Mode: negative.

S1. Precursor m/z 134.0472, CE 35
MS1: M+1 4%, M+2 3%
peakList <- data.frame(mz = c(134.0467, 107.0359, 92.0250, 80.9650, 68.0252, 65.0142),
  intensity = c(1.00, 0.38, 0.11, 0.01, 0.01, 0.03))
Adenine, Nc1nc[nH]c2ncnc1-2; C5H5N5, [M-H]-. No standard was run. Retention 4.1 min.
Peak formulas, by exact mass: m/z 134.0467 precursor; m/z 107.0359 C4H3N4- (HCN lost); m/z 92.0250 C4H2N3- (CH2N2 lost); m/z 65.0142 C3HN2- (C2H3N3 lost)
Candidates for C5H5N5 [M-H]-, with the chance of each: Adenine, Nc1nc[nH]c2ncnc1-2 0.95; other 0.05

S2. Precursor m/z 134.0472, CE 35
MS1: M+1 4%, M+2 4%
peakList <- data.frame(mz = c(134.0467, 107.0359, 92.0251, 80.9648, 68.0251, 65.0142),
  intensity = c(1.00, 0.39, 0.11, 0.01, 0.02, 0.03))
Adenine, Nc1nc[nH]c2ncnc1-2; C5H5N5, [M-H]-. No standard was run. Retention 4.2 min.
Peak formulas, by exact mass: m/z 134.0467 precursor; m/z 107.0359 C4H3N4- (HCN lost); m/z 92.0251 C4H2N3- (CH2N2 lost); m/z 65.0142 C3HN2- (C2H3N3 lost)
Candidates for C5H5N5 [M-H]-, with the chance of each: Adenine, Nc1nc[nH]c2ncnc1-2 0.95; other 0.05

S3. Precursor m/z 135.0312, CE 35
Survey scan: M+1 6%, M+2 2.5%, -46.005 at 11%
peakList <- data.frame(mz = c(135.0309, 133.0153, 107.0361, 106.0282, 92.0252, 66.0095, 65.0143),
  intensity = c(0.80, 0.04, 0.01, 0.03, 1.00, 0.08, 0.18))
The ion is C5H3N4O-. Class: Imidazopyrimidines. Retention 4.2 min.
Peak formulas, by exact mass: m/z 135.0309 precursor; m/z 92.0252 C4H2N3- (HNCO lost); m/z 65.0143 C3HN2- (C2H2N2O lost)

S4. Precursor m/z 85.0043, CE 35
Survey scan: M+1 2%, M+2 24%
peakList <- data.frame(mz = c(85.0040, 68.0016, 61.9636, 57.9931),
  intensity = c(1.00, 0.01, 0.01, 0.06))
C2HN2O2-; most likely C2H2N2O2 as [M-H]-. No structure assigned. Retention 4.1 min.
Peak formulas, by exact mass: m/z 85.0040 precursor; m/z 68.0016 C2N2O-•; m/z 57.9931 CNO2- (HCN lost)
Candidates for C2H2N2O2 [M-H]-, with the chance of each: 1-cyano-N-hydroxyformamide, N#CC(=O)NO 0.29; Furoxan, [O-][n+]1ccno1 0.13; other 0.58

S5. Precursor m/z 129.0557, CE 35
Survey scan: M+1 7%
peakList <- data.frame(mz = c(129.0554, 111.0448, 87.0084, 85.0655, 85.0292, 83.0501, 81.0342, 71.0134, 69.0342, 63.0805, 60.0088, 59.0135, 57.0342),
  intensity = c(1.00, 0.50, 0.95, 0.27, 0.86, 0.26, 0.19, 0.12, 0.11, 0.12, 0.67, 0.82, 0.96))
The ion is C6H9O3-. Retention 4.2 min.
Peak formulas, by exact mass: m/z 129.0554 precursor; m/z 111.0448 C6H7O2- (H2O lost); m/z 87.0084 C3H3O3- (C3H6 lost); m/z 85.0655 C5H9O- (CO2 lost); m/z 85.0292 C4H5O2- (C2H4O lost); m/z 83.0501 C5H7O- (CH2O2 lost); m/z 81.0342 C5H5O- (CH4O2 lost); m/z 71.0134 C3H3O2- (C3H6O lost); m/z 69.0342 C4H5O- (C2H4O2 lost); m/z 59.0135 C2H3O2- (C4H6O lost); m/z 57.0342 C3H5O- (C3H4O2 lost)

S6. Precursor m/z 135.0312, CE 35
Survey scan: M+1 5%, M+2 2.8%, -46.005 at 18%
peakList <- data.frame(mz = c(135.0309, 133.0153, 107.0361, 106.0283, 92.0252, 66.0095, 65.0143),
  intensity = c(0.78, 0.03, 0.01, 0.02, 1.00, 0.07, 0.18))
The ion is C5H3N4O-. Class: Imidazopyrimidines. Retention 4.1 min.
Peak formulas, by exact mass: m/z 135.0309 precursor; m/z 92.0252 C4H2N3- (HNCO lost); m/z 65.0143 C3HN2- (C2H2N2O lost)

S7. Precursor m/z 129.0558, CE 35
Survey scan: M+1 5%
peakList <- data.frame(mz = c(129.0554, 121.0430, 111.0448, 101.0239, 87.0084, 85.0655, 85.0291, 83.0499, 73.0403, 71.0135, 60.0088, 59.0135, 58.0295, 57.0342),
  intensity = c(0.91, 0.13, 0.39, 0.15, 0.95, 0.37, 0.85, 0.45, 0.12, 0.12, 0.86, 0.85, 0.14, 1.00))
The ion is C6H9O3-. Retention 4.1 min.
Peak formulas, by exact mass: m/z 129.0554 precursor; m/z 111.0448 C6H7O2- (H2O lost); m/z 101.0239 C4H5O3- (C2H4 lost); m/z 87.0084 C3H3O3- (C3H6 lost); m/z 85.0655 C5H9O- (CO2 lost); m/z 85.0291 C4H5O2- (C2H4O lost); m/z 83.0499 C5H7O- (CH2O2 lost); m/z 71.0135 C3H3O2- (C3H6O lost); m/z 59.0135 C2H3O2- (C4H6O lost); m/z 57.0342 C3H5O- (C3H4O2 lost)

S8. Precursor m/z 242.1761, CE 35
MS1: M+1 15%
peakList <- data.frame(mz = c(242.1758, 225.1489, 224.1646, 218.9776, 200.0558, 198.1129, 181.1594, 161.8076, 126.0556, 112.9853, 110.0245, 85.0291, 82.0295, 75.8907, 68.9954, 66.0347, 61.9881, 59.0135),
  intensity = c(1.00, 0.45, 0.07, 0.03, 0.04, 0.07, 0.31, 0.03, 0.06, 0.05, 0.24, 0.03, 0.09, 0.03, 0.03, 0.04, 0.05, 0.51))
The ion is C13H24NO3-. Retention 4.1 min.
Peak formulas, by exact mass: m/z 242.1758 precursor; m/z 225.1489 C13H21O3- (NH3 lost); m/z 224.1646 C13H22NO2- (H2O lost); m/z 198.1129 C10H16NO3- (C3H8 lost); m/z 181.1594 C12H21O- (CH3NO2 lost); m/z 126.0556 C6H8NO2-; m/z 110.0245 C5H4NO2-; m/z 85.0291 C4H5O2-; m/z 82.0295 C4H4NO-; m/z 66.0347 C4H4N-; m/z 59.0135 C2H3O2-

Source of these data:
Source: Homo sapiens
Mass spectrometer: Thermo Orbitrap Fusion Lumos Tribrid
Preparation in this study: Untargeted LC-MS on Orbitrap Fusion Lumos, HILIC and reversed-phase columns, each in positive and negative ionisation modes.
This injection: method: HILIC negative mode; material: pre-infusion CD19 CAR-T cells; clinical group: leukemia; sample source: CAR-T cells; outcome: Long term responders
Study: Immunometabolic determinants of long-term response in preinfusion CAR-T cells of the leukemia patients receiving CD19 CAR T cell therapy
